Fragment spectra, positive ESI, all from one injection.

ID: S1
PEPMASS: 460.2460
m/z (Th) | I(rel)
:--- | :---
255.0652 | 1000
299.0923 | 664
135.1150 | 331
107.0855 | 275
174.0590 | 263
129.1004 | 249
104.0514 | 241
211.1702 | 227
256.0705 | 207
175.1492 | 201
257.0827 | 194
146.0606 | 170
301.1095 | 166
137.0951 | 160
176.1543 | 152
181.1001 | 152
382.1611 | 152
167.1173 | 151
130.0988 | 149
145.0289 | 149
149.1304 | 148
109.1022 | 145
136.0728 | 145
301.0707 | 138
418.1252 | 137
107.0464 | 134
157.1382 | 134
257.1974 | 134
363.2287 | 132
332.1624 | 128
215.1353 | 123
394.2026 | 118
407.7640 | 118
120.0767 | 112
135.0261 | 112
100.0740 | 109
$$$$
Not annotated. Elutes at 283 s.

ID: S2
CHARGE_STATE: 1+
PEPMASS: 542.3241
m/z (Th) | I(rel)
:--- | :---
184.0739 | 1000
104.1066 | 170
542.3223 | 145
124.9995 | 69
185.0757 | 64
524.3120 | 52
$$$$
Level 3: LPC 20:5 | C28H48NO7P | [M+H]+. Elutes at 490 s.
Annotated peaks: 542.3223: C28H49NO7P+ precursor; 524.3120: C28H47NO6P+ (loss of H2O); 124.9995: C2H6O4P+; 104.1066: C5H14NO+

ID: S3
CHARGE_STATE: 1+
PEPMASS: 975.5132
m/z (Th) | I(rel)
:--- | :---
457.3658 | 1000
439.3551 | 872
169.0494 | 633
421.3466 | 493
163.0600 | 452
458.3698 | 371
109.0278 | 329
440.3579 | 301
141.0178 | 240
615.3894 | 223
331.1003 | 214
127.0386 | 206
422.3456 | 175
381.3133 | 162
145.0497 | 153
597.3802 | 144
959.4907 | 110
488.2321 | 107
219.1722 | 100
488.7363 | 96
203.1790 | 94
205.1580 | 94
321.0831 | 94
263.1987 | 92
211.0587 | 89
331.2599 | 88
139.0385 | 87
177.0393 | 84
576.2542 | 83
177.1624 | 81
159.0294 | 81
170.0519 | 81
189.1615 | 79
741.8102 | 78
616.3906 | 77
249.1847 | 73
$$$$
C48H79O20+; most likely C48H78O20 as [M+H]+. No structure assigned. Estimated probability 0.95. Elutes at 385 s.
Annotated peaks: 488.2321: C34H32O3+•; 457.3658: C30H49O3+; 439.3551: C30H47O2+; 421.3466: C30H45O+; 381.3133: C27H41O+; 331.2599: C22H35O2+; 331.1003: C14H19O9+; 263.1987: C17H27O2+; 249.1847: C16H25O2+; 219.1722: C15H23O+; 211.0587: C10H11O5+; 205.1580: C14H21O+; 203.1790: C15H23+; 177.1624: C13H21+; 177.0393: C6H9O6+; 169.0494: C8H9O4+; 163.0600: C6H11O5+; 159.0294: C6H7O5+; 145.0497: C6H9O4+; 141.0178: C6H5O4+; 139.0385: C7H7O3+; 127.0386: C6H7O3+; 109.0278: C6H5O2+

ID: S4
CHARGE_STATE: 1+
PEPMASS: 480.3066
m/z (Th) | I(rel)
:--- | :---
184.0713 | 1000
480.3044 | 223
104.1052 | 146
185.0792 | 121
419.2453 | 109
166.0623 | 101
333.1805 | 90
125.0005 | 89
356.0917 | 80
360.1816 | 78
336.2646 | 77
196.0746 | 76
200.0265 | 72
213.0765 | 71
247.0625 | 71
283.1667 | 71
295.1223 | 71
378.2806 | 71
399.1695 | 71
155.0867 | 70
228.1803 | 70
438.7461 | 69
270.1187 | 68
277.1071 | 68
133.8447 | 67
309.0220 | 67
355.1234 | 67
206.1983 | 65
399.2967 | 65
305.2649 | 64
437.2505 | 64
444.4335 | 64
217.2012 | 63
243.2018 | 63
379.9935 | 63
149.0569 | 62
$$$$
[M+H]+ of LPC 15:1, C23H46NO7P (rule-based lipid annotation). Double-bond position and branching are not determined. Elutes at 479 s.
Annotated peaks: 480.3044: C23H47NO7P+ precursor; 336.2646: C17H39NO3P+; 333.1805: C16H30O5P+; 283.1667: C12H28O5P+; 196.0746: C13H10NO+; 185.0792: C9H13O4+; 184.0713: C5H15NO4P+; 166.0623: C5H13NO3P+; 125.0005: C2H6O4P+

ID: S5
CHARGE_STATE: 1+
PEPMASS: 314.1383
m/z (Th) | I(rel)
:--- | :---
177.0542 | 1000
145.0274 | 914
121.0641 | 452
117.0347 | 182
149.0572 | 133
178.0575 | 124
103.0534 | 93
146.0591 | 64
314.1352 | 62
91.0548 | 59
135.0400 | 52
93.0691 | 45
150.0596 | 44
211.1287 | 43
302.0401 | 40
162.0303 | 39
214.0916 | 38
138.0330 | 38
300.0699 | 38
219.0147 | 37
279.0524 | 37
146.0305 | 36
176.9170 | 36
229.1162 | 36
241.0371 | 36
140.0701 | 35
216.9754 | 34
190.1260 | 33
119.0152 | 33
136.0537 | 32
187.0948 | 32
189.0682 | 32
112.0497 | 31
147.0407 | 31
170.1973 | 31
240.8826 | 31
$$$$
Formula C18H19NO4, ion [M+H]+. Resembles feruloyltyramine (c1cc(CCNC(=O)C=Cc2ccc(O)c(OC)c2)ccc1O) but not peak for peak; possibly an isomer. (Benzenoids > Phenols). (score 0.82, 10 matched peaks). Elutes at 295 s.
Annotated peaks: 314.1352: C18H20NO4+ precursor; 177.0542: C10H9O3+; 145.0274: C9H5O2+; 121.0641: C8H9O+; 103.0534: C8H7+; 93.0691: C7H9+; 91.0548: C7H7+

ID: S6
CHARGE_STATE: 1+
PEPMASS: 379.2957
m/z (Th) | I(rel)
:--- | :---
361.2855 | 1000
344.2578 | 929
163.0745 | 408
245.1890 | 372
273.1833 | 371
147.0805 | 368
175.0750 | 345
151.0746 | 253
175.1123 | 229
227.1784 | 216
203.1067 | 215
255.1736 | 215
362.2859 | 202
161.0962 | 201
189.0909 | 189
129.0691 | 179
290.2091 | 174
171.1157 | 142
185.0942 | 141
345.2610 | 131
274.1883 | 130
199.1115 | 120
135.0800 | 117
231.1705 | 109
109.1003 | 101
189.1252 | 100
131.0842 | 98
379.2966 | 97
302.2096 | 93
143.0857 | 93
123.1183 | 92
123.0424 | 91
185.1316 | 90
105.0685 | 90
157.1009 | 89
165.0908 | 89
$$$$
Ion formula probably C22H39N2O3+. Estimated probability 0.81. Elutes at 384 s.
Annotated peaks: 379.2966: C22H39N2O3+ precursor; 361.2855: C22H37N2O2+ (loss of H2O); 344.2578: C22H34NO2+ (loss of H2O + NH3); 302.2096: C19H28NO2+ (loss of C3H11NO); 290.2091: C18H28NO2+ (loss of C4H11NO); 245.1890: C17H25O+; 231.1705: C11H23N2O3+; 203.1067: C13H15O2+; 199.1115: C14H15O+; 189.1252: C13H17O+; 189.0909: C12H13O2+; 185.1316: C14H17+; 185.0942: C13H13O+; 175.1123: C12H15O+; 175.0750: C11H11O2+; 171.1157: C13H15+; 165.0908: C10H13O2+; 163.0745: C10H11O2+; 161.0962: C11H13O+; 157.1009: C12H13+; 151.0746: C9H11O2+; 147.0805: C10H11O+; 143.0857: C11H11+; 135.0800: C9H11O+; 131.0842: C10H11+; 129.0691: C10H9+; 123.0424: C7H7O2+; 109.1003: C8H13+; 105.0685: C8H9+

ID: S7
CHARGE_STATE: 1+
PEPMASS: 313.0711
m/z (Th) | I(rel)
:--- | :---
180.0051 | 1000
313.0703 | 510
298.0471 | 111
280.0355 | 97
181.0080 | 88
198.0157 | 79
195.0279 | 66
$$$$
C17H13O6+; most likely C17H12O6 as [M+H]+. No structure assigned. Estimated probability 1.00. Elutes at 359 s.
Annotated peaks: 313.0703: C17H13O6+ precursor; 298.0471: C16H10O6+•; 195.0279: C9H7O5+
Possible structures for C17H12O6 [M+H]+ (probability): Betavulgarin, COc1c2c(cc3occ(-c4ccccc4O)c(=O)c13)OCO2: 0.49; something else: 0.51

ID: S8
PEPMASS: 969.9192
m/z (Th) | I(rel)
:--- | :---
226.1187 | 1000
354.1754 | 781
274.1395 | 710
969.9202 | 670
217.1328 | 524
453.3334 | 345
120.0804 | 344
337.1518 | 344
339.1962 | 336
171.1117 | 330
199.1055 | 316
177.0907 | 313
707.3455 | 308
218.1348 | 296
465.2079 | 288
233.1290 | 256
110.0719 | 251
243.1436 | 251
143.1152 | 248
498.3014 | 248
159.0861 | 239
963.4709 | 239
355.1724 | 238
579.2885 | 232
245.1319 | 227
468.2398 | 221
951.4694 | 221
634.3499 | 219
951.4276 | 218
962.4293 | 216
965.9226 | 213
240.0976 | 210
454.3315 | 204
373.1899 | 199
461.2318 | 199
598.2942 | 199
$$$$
No annotation. Elutes at 354 s.

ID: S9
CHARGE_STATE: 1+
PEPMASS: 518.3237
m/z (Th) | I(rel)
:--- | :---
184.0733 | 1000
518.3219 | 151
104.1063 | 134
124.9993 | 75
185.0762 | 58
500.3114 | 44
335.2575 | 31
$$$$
lysophosphatidylcholine; LPC 18:3; C26H48NO7P; [M+H]+. Elutes at 487 s.
Annotated peaks: 518.3219: C26H49NO7P+ precursor; 500.3114: C26H47NO6P+ (loss of H2O); 184.0733: C5H15NO4P+; 124.9993: C2H6O4P+; 104.1063: C5H14NO+

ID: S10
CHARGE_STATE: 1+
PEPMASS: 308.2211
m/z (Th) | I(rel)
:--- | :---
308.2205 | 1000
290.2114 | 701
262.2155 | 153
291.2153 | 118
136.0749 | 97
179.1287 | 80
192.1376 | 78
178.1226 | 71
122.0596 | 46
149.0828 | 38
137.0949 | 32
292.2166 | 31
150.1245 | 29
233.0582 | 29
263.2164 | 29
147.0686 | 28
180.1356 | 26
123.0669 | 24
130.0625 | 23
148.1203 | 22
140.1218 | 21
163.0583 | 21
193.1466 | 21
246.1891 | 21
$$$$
C18H30NO3+; most likely C18H29NO3 as [M+H]+. No structure assigned. Class: Pyridines and derivatives. Estimated probability 0.95. Elutes at 325 s.
Annotated peaks: 308.2205: C18H30NO3+ precursor; 290.2114: C18H28NO2+ (loss of H2O); 262.2155: C17H28NO+ (loss of CH2O2); 192.1376: C12H18NO+; 179.1287: C11H17NO+•; 178.1226: C11H16NO+; 137.0949: C9H13O+; 136.0749: C8H10NO+; 122.0596: C7H8NO+
Possible structures for C18H29NO3 [M+H]+ (probability): 1-hydroxy-12-(5-hydroxy-6-methylpyridin-2-yl)dodecan-6-one, Cc1nc(CCCCCCC(=O)CCCCCO)ccc1O: 0.07; CCCCCc1nc(CCCCCCCC(=O)O)ccc1O (in silico): 0.06; something else: 0.87

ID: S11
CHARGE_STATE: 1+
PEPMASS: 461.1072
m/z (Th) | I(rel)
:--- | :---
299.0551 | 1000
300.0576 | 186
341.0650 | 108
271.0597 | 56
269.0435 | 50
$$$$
C22H21O11+; most likely C22H20O11 as [M+H]+. No structure assigned. Class: Isoflavonoids. Estimated probability 0.93. Elutes at 311 s.
Annotated peaks: 341.0650: C18H13O7+; 299.0551: C16H11O6+; 271.0597: C15H11O5+; 269.0435: C15H9O5+

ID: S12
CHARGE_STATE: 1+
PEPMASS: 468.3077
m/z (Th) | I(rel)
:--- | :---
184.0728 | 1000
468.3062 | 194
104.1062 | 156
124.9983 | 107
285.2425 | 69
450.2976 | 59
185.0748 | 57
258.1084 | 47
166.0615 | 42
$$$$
lysophosphatidylcholine; LPC 14:0; C22H46NO7P; [M+H]+. Elutes at 475 s.
Annotated peaks: 468.3062: C22H47NO7P+ precursor; 450.2976: C22H45NO6P+ (loss of H2O); 285.2425: C17H33O3+; 258.1084: C8H21NO6P+; 184.0728: C5H15NO4P+; 166.0615: C5H13NO3P+; 124.9983: C2H6O4P+; 104.1062: C5H14NO+

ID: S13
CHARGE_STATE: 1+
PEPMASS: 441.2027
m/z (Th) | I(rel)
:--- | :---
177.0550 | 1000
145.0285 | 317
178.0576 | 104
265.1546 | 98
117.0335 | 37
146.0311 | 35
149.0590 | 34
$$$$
C24H28N2O6, seen as [M+H]+. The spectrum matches Diferuloyl putrescine, COc1cc(C=CC(=O)NCCCCNC(=O)C=Cc2ccc(O)c(OC)c2)ccc1O (MSI level 2). Class: Benzenoids > Phenols. Elutes at 304 s.
Annotated peaks: 265.1546: C14H21N2O3+ (*NCCCCNC(=O)C=Cc1ccc(O)c(OC)c1); 177.0550: C10H9O3+ feruloyl acylium; 149.0590: C9H9O2+ (*C=Cc1ccc(O)c(OC)c1); 145.0285: C9H5O2+; 117.0335: C8H5O+

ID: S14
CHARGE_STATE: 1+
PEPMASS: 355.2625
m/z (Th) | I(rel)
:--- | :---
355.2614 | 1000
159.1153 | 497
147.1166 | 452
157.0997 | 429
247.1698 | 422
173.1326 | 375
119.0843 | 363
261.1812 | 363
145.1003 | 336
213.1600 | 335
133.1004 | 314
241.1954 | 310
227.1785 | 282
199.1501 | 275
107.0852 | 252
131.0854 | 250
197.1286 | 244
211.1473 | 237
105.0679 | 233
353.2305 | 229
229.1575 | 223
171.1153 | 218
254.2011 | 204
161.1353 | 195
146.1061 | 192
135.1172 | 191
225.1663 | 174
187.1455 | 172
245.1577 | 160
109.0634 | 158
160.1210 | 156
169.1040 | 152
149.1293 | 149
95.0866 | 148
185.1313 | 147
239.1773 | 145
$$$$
The ion is C24H35O2+. Class: Steroids and steroid derivatives. Estimated probability 0.99. Elutes at 412 s.
Annotated peaks: 355.2614: C24H35O2+ precursor; 254.2011: C19H26+•; 247.1698: C16H23O2+; 241.1954: C18H25+; 239.1773: C18H23+; 229.1575: C16H21O+; 227.1785: C17H23+; 211.1473: C16H19+; 185.1313: C14H17+; 173.1326: C13H17+; 171.1153: C13H15+; 159.1153: C12H15+; 157.0997: C12H13+; 147.1166: C11H15+; 145.1003: C11H13+; 135.1172: C10H15+; 133.1004: C10H13+; 131.0854: C10H11+; 119.0843: C9H11+; 109.0634: C7H9O+; 107.0852: C8H11+

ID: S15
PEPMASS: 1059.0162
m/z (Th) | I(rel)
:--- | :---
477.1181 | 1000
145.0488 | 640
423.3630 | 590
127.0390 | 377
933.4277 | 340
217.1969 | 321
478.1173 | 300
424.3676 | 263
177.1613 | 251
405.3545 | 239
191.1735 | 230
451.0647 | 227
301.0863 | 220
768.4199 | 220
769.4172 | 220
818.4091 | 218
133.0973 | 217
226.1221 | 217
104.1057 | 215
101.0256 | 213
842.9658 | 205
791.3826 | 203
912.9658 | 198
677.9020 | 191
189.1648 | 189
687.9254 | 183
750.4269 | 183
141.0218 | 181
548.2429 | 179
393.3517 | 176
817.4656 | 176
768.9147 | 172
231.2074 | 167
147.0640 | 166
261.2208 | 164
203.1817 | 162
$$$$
No annotation. Elutes at 449 s.

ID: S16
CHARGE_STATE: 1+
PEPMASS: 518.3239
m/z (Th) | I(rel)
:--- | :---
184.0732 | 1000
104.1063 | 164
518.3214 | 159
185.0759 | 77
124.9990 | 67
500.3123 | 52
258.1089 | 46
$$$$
Lipid: LPC 18:3 (C26H48NO7P, [M+H]+). Elutes at 486 s.
Annotated peaks: 518.3214: C26H49NO7P+ precursor; 500.3123: C26H47NO6P+ (loss of H2O); 258.1089: C8H21NO6P+; 184.0732: C5H15NO4P+; 124.9990: C2H6O4P+; 104.1063: C5H14NO+

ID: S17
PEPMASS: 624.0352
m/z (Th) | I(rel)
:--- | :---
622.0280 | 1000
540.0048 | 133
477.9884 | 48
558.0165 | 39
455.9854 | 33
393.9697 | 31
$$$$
Unknown. Elutes at 327 s.

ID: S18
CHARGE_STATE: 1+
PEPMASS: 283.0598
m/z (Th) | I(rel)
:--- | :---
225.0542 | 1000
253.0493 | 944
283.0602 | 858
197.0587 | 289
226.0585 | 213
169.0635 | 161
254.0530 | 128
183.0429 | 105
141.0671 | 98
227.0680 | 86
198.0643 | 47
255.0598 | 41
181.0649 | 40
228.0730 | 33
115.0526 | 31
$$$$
C16H11O5+; most likely C16H10O5 as [M+H]+. No structure assigned. Class: Isoflavonoids. Estimated probability 0.96. Elutes at 361 s.
Annotated peaks: 283.0602: C16H11O5+ precursor; 253.0493: C15H9O4+ (loss of CH2O); 227.0680: C14H11O3+ (loss of C2O2); 225.0542: C14H9O3+ (loss of C2H2O2); 197.0587: C13H9O2+ (loss of C3H2O3); 183.0429: C12H7O2+; 169.0635: C12H9O+
Possible structures for C16H10O5 [M+H]+ (probability): Pseudobaptigenin, O=c1c(-c2ccc3c(c2)OCO3)coc2cc(O)ccc12: 0.21; Dehydromaackiain, Oc1ccc2c(c1)OCc1c-2oc2cc3c(cc12)OCO3: 0.06; something else: 0.73

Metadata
Species named by the depositors: Mus musculus
Instrument: maXis
Preparation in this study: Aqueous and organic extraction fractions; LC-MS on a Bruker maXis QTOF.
Run details: material: chow diet; extract: aqueous
Dataset: Mouse dataset
